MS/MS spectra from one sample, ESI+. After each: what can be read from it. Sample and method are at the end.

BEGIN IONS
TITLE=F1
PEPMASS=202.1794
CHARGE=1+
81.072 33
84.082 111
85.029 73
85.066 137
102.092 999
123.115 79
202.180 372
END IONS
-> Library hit: 4-Hydroxy-1-(2-hydroxyethyl)-2,2,6,6-tetramethylpiperidine; C11H23NO2; [M+H]+; CC1(C)CC(O)CC(C)(C)N1CCO. Eluted at 0.3 min.
Peak assignments: 202.180 = precursor | 102.092 = C5H12NO+ (C6H12O lost)

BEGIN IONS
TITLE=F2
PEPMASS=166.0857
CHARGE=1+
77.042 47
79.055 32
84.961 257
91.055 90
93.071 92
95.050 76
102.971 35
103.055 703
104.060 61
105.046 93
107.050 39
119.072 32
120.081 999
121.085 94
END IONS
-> Putatively Phenylalanine (C9H11NO2, [M+H]+): NC(Cc1ccccc1)C(=O)O Regioisomers cannot be ruled out by MS2. Belongs to Organic acids and derivatives > Carboxylic acids and derivatives. Eluted at 0.4 min.
Peak assignments: 120.081 = C8H10N+ phenylalanine immonium | 107.050 = C7H7O+ (C2H5NO lost) | 103.055 = C8H7+ (CH5NO2 lost) | 95.050 = C6H7O+ (C3H5NO lost) | 91.055 = C7H7+ benzyl/tropylium

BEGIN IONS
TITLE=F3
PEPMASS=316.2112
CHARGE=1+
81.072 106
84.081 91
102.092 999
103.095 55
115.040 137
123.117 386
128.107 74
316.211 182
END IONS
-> Ion C16H30NO5+, likely [M+H]+ of C16H29NO5; structure open. Class: Fatty Acyls. Estimated probability 0.91. Eluted at 2.3 min.
Ranked candidates for C16H29NO5 [M+H]+: COC(=O)CCC(=O)OCCN1C(C)(C)CC(O)CC1(C)C: 0.11 | CC1(C)CC(OC(=O)CCCC(=O)O)CC(C)(C)N1CCO (in silico): 0.03 | COC(=O)CCC(=O)OC1CC(C)(C)N(CCO)C(C)(C)C1 (in silico): 0.03 | something else: 0.83
Peak assignments: 316.211 = precursor | 128.107 = C7H14NO+ (C9H16O4 lost) | 123.117 = C9H15+ (C7H15NO5 lost) | 102.092 = C5H12NO+ | 84.081 = C5H10N+

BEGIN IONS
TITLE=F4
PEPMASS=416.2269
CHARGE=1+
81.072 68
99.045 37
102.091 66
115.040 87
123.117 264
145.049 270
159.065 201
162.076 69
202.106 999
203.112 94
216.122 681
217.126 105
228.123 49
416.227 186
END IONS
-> Ion C20H34NO8+, likely [M+H]+ of C20H33NO8; structure open. Estimated probability 0.95. Eluted at 2.9 min.
Peak assignments: 416.227 = precursor | 228.123 = C11H18NO4+ (C9H16O4 lost) | 216.122 = C10H18NO4+ | 202.106 = C9H16NO4+ | 162.076 = C6H12NO4+ | 159.065 = C7H11O4+ | 145.049 = C6H9O4+ | 123.117 = C9H15+ | 115.040 = C5H7O3+ | 102.091 = C5H12NO+

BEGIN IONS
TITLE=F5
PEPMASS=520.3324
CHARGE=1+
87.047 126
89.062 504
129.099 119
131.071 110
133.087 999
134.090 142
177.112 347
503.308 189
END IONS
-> Level 2: undecaethylene glycol | C22H46O12 | [M+NH4]+ | OCCOCCOCCOCCOCCOCCOCCOCCOCCOCCOCCO. Belongs to Organic oxygen compounds > Organooxygen compounds. Eluted at 3.2 min.
Peak assignments: 503.308 = C22H47O12+ (NH3 lost) | 177.112 = C8H17O4+ (*CCOCCOCCOCCO) | 133.087 = C6H13O3+ (*CCOCCOCCO) | 131.071 = C6H11O3+

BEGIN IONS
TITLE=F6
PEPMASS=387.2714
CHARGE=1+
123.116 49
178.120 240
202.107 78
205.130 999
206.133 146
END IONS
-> Composition C20H36N4NaO2+; not identified further. Estimated probability 0.98. Eluted at 3.6 min.
Peak assignments: 205.130 = C10H18N2NaO+ (C10H18N2O lost) | 178.120 = C9H17NNaO+

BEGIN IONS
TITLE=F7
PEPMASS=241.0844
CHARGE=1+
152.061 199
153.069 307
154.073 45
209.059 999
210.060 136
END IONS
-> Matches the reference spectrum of Methyl 2-benzoylbenzoate. Formula C15H12O3, ion [M+H]+, structure COC(=O)c1ccccc1C(=O)c1ccccc1. No standard was run, so an isomer is possible. Eluted at 5.3 min.
Peak assignments: 209.059 = C14H9O2+ (CH4O lost) | 153.069 = C12H9+ (C3H4O3 lost) | 152.061 = C12H8+•

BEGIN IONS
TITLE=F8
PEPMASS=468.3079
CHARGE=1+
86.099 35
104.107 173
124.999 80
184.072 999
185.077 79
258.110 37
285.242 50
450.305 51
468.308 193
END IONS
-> lysophosphatidylcholine; LPC 14:0; C22H46NO7P; [M+H]+. The spectrum gives chain length, not branching or attachment site. Eluted at 5.8 min.
Peak assignments: 468.308 = precursor | 285.242 = C17H33O3+ (C5H14NO4P lost) | 124.999 = C2H6O4P+ | 104.107 = C5H14NO+

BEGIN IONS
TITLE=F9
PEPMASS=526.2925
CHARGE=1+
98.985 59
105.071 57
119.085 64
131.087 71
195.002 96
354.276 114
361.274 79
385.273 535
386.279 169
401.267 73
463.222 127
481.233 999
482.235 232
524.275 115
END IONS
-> [M+H]+ of LPE 22:6, C27H44NO7P (rule-based lipid annotation). Double-bond position and branching are not determined. Eluted at 6.2 min.
Peak assignments: 481.233 = C25H38O7P+ (C2H7N lost) | 385.273 = C25H37O3+ (C2H8NO4P lost) | 361.274 = C23H37O3+ (C4H8NO4P lost) | 119.085 = C9H11+ | 105.071 = C8H9+ | 98.985 = H4O4P+

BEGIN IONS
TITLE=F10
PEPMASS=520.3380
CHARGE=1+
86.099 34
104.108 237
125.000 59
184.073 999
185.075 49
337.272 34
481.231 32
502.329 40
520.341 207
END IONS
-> Lipid: LPC 18:2 (C26H50NO7P, [M+H]+). Double-bond position and branching are not determined. Eluted at 6.2 min.
Peak assignments: 520.341 = precursor | 125.000 = C2H6O4P+ | 104.108 = C5H14NO+

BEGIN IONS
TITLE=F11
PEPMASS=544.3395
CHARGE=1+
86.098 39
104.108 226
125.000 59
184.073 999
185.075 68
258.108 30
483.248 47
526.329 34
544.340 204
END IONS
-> LPC 20:4, C28H50NO7P, [M+H]+; lysophosphatidylcholine by its class-specific fragments. The chain is known only by its carbons and double bonds. Eluted at 6.2 min.
Peak assignments: 544.340 = precursor | 125.000 = C2H6O4P+ | 104.108 = C5H14NO+

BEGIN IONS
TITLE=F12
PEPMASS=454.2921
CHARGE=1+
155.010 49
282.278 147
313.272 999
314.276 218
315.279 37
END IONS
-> LPE 16:0, C21H44NO7P, [M+H]+; lysophosphatidylethanolamine by its class-specific fragments. Eluted at 6.4 min.
Peak assignments: 313.272 = C19H37O3+ (C2H8NO4P lost) | 282.278 = C18H36NO+ (C3H9O6P lost) | 155.010 = C3H8O5P+

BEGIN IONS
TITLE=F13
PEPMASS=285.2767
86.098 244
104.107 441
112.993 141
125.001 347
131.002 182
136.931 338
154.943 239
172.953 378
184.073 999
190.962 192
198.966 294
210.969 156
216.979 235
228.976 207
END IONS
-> No annotation. Eluted at 6.4 min.

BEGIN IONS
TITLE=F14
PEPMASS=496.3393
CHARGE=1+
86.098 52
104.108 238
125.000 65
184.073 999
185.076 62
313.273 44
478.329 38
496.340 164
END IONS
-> lysophosphatidylcholine; LPC 16:0; C24H50NO7P; [M+H]+. Eluted at 6.4 min.
Peak assignments: 496.340 = precursor | 313.273 = C19H37O3+ (C5H14NO4P lost) | 125.000 = C2H6O4P+ | 104.108 = C5H14NO+

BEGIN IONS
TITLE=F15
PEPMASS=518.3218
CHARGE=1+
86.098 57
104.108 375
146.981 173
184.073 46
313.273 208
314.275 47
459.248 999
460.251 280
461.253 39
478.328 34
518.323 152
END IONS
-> Level 3: C24H50NO7P | [M+Na]+ | LPC 16:0 or isomer. The spectrum gives chain length, not branching or attachment site. Belongs to lysophosphatidylcholine. Eluted at 6.4 min.
Peak assignments: 518.323 = precursor | 459.248 = C21H41NaO7P+ (C3H9N lost) | 313.273 = C19H37O3+ | 146.981 = C2H5NaO4P+ | 104.108 = C5H14NO+

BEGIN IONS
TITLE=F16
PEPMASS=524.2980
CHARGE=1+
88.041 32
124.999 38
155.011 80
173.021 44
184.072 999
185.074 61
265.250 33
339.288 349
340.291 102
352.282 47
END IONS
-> Composition C24H47NO9P+; not identified further. Class: Glycerophospholipids. Estimated probability 1.00. Eluted at 6.5 min.
Peak assignments: 339.288 = C21H39O3+ (C3H8NO6P lost) | 173.021 = C3H10O6P+ | 155.011 = C3H8O5P+

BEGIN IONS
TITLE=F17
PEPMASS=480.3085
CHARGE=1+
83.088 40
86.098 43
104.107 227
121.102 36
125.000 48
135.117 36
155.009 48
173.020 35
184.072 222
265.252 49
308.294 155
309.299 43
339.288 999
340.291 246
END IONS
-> Composition C23H47NO7P+; not identified further. Class: Glycerophospholipids. Estimated probability 1.00. Eluted at 6.6 min.
Peak assignments: 339.288 = C21H39O3+ (C2H8NO4P lost) | 308.294 = C20H38NO+ (C3H9O6P lost) | 265.252 = C18H33O+ | 125.000 = C2H6O4P+ | 104.107 = C5H14NO+

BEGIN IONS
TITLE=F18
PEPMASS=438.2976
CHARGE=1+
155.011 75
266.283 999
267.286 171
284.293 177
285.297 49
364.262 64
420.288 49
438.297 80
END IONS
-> LPE O-16:1, C21H44NO6P, [M+H]+ (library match). Compound class: ether lysophosphatidylethanolamine. Eluted at 6.6 min.
Peak assignments: 438.297 = precursor | 420.288 = C21H43NO5P+ (H2O lost) | 364.262 = C18H39NO4P+ (C3H6O2 lost) | 266.283 = C18H36N+ (C3H9O6P lost) | 155.011 = C3H8O5P+

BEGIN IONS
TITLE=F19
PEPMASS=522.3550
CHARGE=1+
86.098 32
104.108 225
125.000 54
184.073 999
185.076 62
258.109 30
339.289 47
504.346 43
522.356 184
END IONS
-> LPC 18:1, C26H52NO7P, [M+H]+; lysophosphatidylcholine by its class-specific fragments. Double-bond position and branching are not determined. Eluted at 6.6 min.
Peak assignments: 522.356 = precursor | 504.346 = C26H51NO6P+ (H2O lost) | 339.289 = C21H39O3+ (C5H14NO4P lost) | 125.000 = C2H6O4P+ | 104.108 = C5H14NO+

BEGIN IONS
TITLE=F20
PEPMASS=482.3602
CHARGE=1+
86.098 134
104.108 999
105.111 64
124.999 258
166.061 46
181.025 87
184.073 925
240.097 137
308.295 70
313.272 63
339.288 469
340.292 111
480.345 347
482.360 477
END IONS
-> Tentative: LPC O-16:0 (C24H52NO6P, [M+H]+). Belongs to ether lysophosphatidylcholine. Eluted at 6.6 min.
Peak assignments: 482.360 = precursor | 124.999 = C2H6O4P+ | 104.108 = C5H14NO+

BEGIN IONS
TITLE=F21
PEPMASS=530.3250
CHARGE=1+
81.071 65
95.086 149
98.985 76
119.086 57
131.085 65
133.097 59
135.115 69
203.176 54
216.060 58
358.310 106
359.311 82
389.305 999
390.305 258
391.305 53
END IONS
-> lysophosphatidylethanolamine; LPE 22:4; C27H48NO7P; [M+H]+. Double-bond position and branching are not determined. Eluted at 6.6 min.
Peak assignments: 389.305 = C25H41O3+ (C2H8NO4P lost) | 358.310 = C24H40NO+ (C3H9O6P lost) | 131.085 = C10H11+ | 119.086 = C9H11+ | 98.985 = H4O4P+ | 95.086 = C7H11+

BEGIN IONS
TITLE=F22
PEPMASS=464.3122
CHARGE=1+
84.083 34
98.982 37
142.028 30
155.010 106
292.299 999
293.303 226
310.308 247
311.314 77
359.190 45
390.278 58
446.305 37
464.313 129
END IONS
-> C23H46NO6P, seen as [M+H]+: LPE O-18:2. The chain is known only by its carbons and double bonds. Belongs to ether lysophosphatidylethanolamine. Eluted at 6.7 min.
Peak assignments: 464.313 = precursor | 446.305 = C23H45NO5P+ (H2O lost) | 390.278 = C20H41NO4P+ (C3H6O2 lost) | 292.299 = C20H38N+ (C3H9O6P lost) | 155.010 = C3H8O5P+

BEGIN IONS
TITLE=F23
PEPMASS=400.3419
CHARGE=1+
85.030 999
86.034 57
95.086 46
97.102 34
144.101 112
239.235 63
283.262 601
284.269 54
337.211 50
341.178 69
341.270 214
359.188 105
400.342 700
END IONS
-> CAR 16:0, C23H45NO4, [M+H]+; acylcarnitine by its class-specific fragments. The spectrum gives chain length, not branching or attachment site. Eluted at 6.8 min.
Peak assignments: 400.342 = precursor | 341.270 = C20H37O4+ (C3H9N lost) | 283.262 = C18H35O2+ (C5H11NO2 lost) | 144.101 = C7H14NO2+ | 95.086 = C7H11+

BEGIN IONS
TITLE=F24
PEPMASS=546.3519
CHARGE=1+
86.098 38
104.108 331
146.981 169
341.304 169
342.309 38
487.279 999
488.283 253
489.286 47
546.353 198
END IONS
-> [M+Na]+ of LPC 18:0, C26H54NO7P; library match, given at the level the spectrum supports. Branching and the place of the chain on the backbone are not determined. (lysophosphatidylcholine). Eluted at 7.0 min.
Peak assignments: 546.353 = precursor | 487.279 = C23H45NaO7P+ (C3H9N lost) | 341.304 = C21H41O3+ | 146.981 = C2H5NaO4P+ | 104.108 = C5H14NO+

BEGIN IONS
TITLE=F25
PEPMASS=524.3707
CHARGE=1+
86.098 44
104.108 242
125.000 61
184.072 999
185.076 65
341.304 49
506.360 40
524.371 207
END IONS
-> LPC 18:0, C26H54NO7P, [M+H]+; lysophosphatidylcholine by its class-specific fragments. Branching and the place of the chain on the backbone are not determined. Eluted at 7.0 min.
Peak assignments: 524.371 = precursor | 506.360 = C26H53NO6P+ (H2O lost) | 341.304 = C21H41O3+ (C5H14NO4P lost) | 125.000 = C2H6O4P+ | 104.108 = C5H14NO+

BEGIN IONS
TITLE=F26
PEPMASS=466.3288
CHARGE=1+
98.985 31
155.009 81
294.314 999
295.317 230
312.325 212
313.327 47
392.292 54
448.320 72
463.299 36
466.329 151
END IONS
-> Ion C23H49NO6P+, likely [M+H]+ of C23H48NO6P; structure open. Class: Glycerophospholipids. Estimated probability 0.98. Eluted at 7.2 min.
Ranked candidates for C23H48NO6P [M+H]+: CCCCCCCCC=CCCCCCCCCNCCOP(=O)(O)OCC(O)CO (in silico): 0.09 | something else: 0.91
Peak assignments: 466.329 = precursor | 448.320 = C23H47NO5P+ (H2O lost) | 392.292 = C20H43NO4P+ (C3H6O2 lost) | 312.325 = C20H42NO+ (C3H7O5P lost) | 294.314 = C20H40N+ (C3H9O6P lost)

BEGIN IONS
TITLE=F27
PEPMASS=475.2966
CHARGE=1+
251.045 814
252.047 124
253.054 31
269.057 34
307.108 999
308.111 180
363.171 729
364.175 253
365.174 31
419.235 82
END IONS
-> Ion C28H44O4P+, likely [M+H]+ of C28H43O4P; structure open. Class: Organic phosphoric acids and derivatives. Estimated probability 0.90. Eluted at 7.8 min.
Ranked candidates for C28H43O4P [M+H]+: bis(2,4-ditert-butylphenyl) hydrogen phosphate, CC(C)(C)c1ccc(OP(=O)(O)Oc2ccc(C(C)(C)C)cc2C(C)(C)C)c(C(C)(C)C)c1: 0.30 | bis(2,6-ditert-butylphenyl) hydrogen phosphate, CC(C)(C)c1cccc(C(C)(C)C)c1OP(=O)(O)Oc1c(C(C)(C)C)cccc1C(C)(C)C: 0.07 | CC(C)(C)CC(C)(C)c1ccc(OP(=O)(O)Oc2ccc(C(C)(C)CC(C)(C)C)cc2)cc1: 0.04 | bis(3,5-ditert-butylphenyl) hydrogen phosphate, CC(C)(C)c1cc(OP(=O)(O)Oc2cc(C(C)(C)C)cc(C(C)(C)C)c2)cc(C(C)(C)C)c1: 0.03 | something else: 0.56
Peak assignments: 419.235 = C24H36O4P+ (C4H8 lost) | 363.171 = C20H28O4P+ (C8H16 lost) | 307.108 = C16H20O4P+ (C12H24 lost)

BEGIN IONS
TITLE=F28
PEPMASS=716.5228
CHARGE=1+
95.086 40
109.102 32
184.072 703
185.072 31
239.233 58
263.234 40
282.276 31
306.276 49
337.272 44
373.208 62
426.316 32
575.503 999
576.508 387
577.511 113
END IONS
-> Composition C39H75NO8P+; not identified further. Class: Glycerophospholipids. Estimated probability 1.00. Eluted at 7.9 min.
Peak assignments: 575.503 = C37H67O4+ (C2H8NO4P lost) | 337.272 = C21H37O3+ | 95.086 = C7H11+

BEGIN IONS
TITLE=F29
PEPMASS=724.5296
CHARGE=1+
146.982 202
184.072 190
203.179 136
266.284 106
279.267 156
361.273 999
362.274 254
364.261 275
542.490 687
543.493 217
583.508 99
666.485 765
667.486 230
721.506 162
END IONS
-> Composition C41H75NO7P+; not identified further. Class: Glycerophospholipids. Estimated probability 0.99. Eluted at 7.9 min.
Peak assignments: 666.485 = C38H69NO6P+ (C3H6O lost) | 583.508 = C39H67O3+ (C2H8NO4P lost) | 364.261 = C18H39NO4P+ | 361.273 = C23H37O3+ | 266.284 = C18H36N+ | 203.179 = C15H23+

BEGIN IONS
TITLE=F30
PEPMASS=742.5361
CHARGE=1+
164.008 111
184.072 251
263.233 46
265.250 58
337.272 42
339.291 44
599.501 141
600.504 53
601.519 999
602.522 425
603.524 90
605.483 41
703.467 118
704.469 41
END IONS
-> Composition C41H77NO8P+; not identified further. Class: Glycerophospholipids. Estimated probability 0.99. Eluted at 8.2 min.
Peak assignments: 601.519 = C39H69O4+ (C2H8NO4P lost) | 599.501 = C39H67O4+ (C2H10NO4P lost) | 339.291 = C21H39O3+

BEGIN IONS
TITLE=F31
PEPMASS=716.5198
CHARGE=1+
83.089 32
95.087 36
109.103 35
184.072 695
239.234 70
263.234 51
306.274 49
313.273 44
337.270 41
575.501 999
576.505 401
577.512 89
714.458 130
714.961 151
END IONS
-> Composition C39H75NO8P+; not identified further. Class: Glycerophospholipids. Estimated probability 1.00. Eluted at 8.3 min.
Peak assignments: 575.501 = C37H67O4+ (C2H8NO4P lost) | 313.273 = C19H37O3+

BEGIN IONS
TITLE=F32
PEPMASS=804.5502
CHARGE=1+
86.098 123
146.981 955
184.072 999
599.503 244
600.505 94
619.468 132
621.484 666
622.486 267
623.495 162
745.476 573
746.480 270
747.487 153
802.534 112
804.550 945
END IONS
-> Composition C44H80NNaO8P+; not identified further. Class: Glycerophospholipids. Estimated probability 0.98. Eluted at 8.3 min.
Peak assignments: 804.550 = precursor | 745.476 = C41H71NaO8P+ (C3H9N lost) | 146.981 = C2H5NaO4P+

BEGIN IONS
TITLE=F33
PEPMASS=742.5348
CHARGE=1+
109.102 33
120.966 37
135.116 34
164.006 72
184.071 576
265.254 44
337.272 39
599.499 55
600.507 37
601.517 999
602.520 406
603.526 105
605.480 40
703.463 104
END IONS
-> Composition C41H77NO8P+; not identified further. Class: Glycerophospholipids. Estimated probability 0.99. Eluted at 8.7 min.
Peak assignments: 601.517 = C39H69O4+ (C2H8NO4P lost) | 265.254 = C18H33O+

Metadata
Species: Mus musculus
MS platform: impact
Preparation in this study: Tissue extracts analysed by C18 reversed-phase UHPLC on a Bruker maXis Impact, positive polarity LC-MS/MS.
Material: uterus
Treatment: Trichomonas colonization
Method: C18 RP-UHPLC positive maXis Impact
Keywords: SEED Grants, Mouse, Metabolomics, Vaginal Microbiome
